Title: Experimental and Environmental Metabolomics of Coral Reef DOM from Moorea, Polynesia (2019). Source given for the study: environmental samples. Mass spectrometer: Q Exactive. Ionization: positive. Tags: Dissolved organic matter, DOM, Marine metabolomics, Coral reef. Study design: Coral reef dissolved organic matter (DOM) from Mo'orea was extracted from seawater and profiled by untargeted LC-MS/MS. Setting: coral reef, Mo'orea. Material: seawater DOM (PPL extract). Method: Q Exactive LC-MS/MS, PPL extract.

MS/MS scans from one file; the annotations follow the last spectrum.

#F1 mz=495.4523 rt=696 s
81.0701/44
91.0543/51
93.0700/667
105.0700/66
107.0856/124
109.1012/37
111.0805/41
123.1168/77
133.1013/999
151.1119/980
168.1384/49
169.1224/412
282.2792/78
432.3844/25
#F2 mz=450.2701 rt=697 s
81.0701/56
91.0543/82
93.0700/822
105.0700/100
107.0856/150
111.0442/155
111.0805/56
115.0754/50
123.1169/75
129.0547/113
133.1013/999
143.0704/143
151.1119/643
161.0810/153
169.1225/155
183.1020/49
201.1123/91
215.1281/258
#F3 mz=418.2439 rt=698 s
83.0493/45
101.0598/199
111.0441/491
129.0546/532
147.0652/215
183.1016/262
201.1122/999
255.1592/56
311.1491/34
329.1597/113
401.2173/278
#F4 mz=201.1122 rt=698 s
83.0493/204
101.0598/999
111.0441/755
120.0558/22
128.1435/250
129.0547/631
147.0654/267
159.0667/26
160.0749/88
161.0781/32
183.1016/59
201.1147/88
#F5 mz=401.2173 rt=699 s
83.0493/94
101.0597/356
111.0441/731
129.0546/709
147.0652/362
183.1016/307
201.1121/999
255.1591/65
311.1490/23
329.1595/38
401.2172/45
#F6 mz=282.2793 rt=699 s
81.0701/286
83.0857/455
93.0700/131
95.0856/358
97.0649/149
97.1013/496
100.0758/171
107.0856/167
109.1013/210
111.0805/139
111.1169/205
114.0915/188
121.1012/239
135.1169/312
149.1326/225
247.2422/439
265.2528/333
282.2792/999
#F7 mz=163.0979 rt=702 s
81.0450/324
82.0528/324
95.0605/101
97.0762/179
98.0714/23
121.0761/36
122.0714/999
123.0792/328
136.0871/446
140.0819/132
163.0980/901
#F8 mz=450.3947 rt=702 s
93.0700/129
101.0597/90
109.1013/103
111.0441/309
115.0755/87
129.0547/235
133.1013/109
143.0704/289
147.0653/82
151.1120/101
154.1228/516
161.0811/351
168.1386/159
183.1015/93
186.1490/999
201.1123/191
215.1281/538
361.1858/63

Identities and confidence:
F1 (495.4523): Composition C30H59N2O3+; not identified further. This ion alone may not settle the call.
F2 (450.2701): Ion C21H40NO9+, likely [M+NH4]+ of C21H36O9; structure open.
F3 (418.2439): Tentative: (AA-BD)2 cylic (C20H32O8, [M+NH4]+), O=C1CCCCC(=O)OCCCCOC(=O)CCCCC(=O)OCCCCO1, or a close isomer.
F4 (201.1122): Composition C10H17O4+; not identified further. Possibly formed in the source.
F5 (401.2173): Composition C20H33O8+; not identified further. Likely class: Carboxylic acids and derivatives.
F6 (282.2793): Composition C18H36NO+; not identified further. Likely class: Fatty Acyls.
F7 (163.0979): Composition C8H11N4+; not identified further.
F8 (450.3947): Fragment formulas: 186.1490 C10H20NO2+, 154.1228 C9H16NO+, 143.0704 C7H11O3+, 111.0441 C6H7O2+. Ion C28H52NO3+, likely [M+H]+ of C28H51NO3; structure open.
